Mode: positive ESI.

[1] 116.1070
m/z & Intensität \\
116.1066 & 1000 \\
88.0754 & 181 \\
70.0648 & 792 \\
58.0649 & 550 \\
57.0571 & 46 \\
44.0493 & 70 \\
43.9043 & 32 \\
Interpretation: Composition C6H14NO+; not identified further. Estimated probability 1.00. RT 350 s. Energy setting: 35.
Annotated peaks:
  44.0493 C2H6N+
  58.0649 C3H8N+
  70.0648 C4H8N+
  88.0754 C4H10NO+
  116.1066 C6H14NO+ (precursor)

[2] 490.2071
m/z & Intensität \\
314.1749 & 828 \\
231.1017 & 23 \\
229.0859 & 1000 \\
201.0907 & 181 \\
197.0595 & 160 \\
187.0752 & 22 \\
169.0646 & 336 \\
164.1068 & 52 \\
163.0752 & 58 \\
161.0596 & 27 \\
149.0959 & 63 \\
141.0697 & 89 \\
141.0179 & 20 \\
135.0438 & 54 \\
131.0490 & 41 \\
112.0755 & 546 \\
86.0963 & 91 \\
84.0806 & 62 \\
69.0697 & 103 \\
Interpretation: Best ion formula, uncertain: C25H32NO9+. Estimated probability 0.89. RT 352 s. Energy setting: 35.
Annotated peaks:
  69.0697 C5H9+
  84.0806 C5H10N+
  86.0963 C5H12N+
  112.0755 C6H10NO+
  131.0490 C9H7O+
  135.0438 C8H7O2+
  141.0697 C11H9+
  149.0959 C10H13O+
  163.0752 C10H11O2+
  164.1068 C10H14NO+
  169.0646 C12H9O+
  197.0595 C13H9O2+
  201.0907 C13H13O2+
  229.0859 C14H13O3+
  314.1749 C19H24NO3+

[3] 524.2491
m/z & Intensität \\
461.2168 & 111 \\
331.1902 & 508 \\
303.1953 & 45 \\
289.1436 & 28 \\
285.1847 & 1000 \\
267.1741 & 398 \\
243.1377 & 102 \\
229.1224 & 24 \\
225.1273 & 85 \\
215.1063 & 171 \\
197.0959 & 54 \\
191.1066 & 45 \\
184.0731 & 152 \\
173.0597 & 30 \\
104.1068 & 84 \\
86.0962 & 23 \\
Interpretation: Likely formula C26H34O10 ([M+NH4]+, ion C26H38NO10+). Estimated probability 0.97. RT 354 s. Energy setting: 35.
Annotated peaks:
  184.0731 C9H12O4+•
  191.1066 C12H15O2+
  197.0959 C14H13O+
  215.1063 C14H15O2+
  225.1273 C16H17O+
  243.1377 C16H19O2+
  267.1741 C19H23O+
  285.1847 C19H25O2+
  303.1953 C19H27O3+
  331.1902 C20H27O4+
  461.2168 C25H33O8+

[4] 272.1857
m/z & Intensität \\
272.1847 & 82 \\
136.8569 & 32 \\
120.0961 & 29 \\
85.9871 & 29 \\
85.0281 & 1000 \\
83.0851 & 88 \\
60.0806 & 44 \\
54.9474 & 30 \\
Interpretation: Composition C14H26NO4+; not identified further. Class: Fatty Acyls. Estimated probability 1.00. RT 360 s. Energy setting: 35.
Annotated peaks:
  60.0806 C3H10N+
  83.0851 C6H11+
  85.0281 C4H5O2+
  272.1847 C14H26NO4+ (precursor)

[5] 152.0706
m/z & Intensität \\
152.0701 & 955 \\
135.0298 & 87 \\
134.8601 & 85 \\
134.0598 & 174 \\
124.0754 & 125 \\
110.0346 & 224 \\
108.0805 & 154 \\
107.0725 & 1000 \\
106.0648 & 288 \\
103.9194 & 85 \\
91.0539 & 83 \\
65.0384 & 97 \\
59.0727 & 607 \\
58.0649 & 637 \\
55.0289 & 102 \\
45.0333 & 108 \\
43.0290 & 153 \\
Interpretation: Likely formula C8H9NO2 ([M+H]+, ion C8H10NO2+). Estimated probability 0.94. RT 367 s. Energy setting: 35.
Annotated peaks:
  45.0333 C2H5O+
  65.0384 C5H5+
  91.0539 C7H7+
  106.0648 C7H8N+
  107.0725 C7H9N+•
  108.0805 C7H10N+
  124.0754 C7H10NO+
  134.0598 C8H8NO+
  152.0701 C8H10NO2+ (precursor)

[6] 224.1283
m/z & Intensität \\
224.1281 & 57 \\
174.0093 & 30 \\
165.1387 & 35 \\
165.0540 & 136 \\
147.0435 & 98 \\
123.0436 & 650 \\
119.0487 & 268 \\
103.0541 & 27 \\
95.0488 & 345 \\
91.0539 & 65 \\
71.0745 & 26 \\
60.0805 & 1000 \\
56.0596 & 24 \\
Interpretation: Composition C12H18NO3+; not identified further. Class: Carboxylic acids and derivatives. Estimated probability 1.00. RT 369 s. Energy setting: 35.
Annotated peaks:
  60.0805 C3H10N+
  91.0539 C7H7+
  95.0488 C6H7O+
  119.0487 C8H7O+
  123.0436 C7H7O2+
  147.0435 C9H7O2+
  165.0540 C9H9O3+
  224.1281 C12H18NO3+ (precursor)

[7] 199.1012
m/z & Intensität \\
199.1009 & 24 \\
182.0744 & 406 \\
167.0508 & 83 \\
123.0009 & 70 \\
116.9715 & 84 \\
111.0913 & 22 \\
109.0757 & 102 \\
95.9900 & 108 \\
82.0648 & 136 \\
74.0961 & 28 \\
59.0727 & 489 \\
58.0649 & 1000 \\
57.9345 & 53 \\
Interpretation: Composition C8H15N4S+; not identified further. Another ion of the same compound would help confirm this. Estimated probability 0.93. RT 370 s. Energy setting: 35.
Annotated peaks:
  58.0649 C3H8N+
  82.0648 C5H8N+
  95.9900 C4H2NS+
  109.0757 C6H9N2+
  182.0744 C8H12N3S+
  199.1009 C8H15N4S+ (precursor)

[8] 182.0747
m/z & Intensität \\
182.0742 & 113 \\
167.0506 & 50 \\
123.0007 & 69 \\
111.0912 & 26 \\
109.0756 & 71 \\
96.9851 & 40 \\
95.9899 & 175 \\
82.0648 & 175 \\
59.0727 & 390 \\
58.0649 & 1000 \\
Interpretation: Composition C8H12N3S+; not identified further. Estimated probability 0.96. RT 371 s. Energy setting: 35.
Annotated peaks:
  58.0649 C3H8N+
  82.0648 C5H8N+
  95.9899 C4H2NS+
  96.9851 C3HN2S+
  109.0756 C6H9N2+
  123.0007 C5H3N2S+
  182.0742 C8H12N3S+ (precursor)

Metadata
Organism or sample type: Homo sapiens
MS platform: Thermo Orbitrap Fusion Lumos Tribrid
Clinical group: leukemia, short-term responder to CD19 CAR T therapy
Method: HILIC positive
Treatment: CD19 CAR T cell therapy
Material: bone marrow serum
Time: day 28 after CAR T infusion
Sample metadata: sample source: Bone marrow serum
Data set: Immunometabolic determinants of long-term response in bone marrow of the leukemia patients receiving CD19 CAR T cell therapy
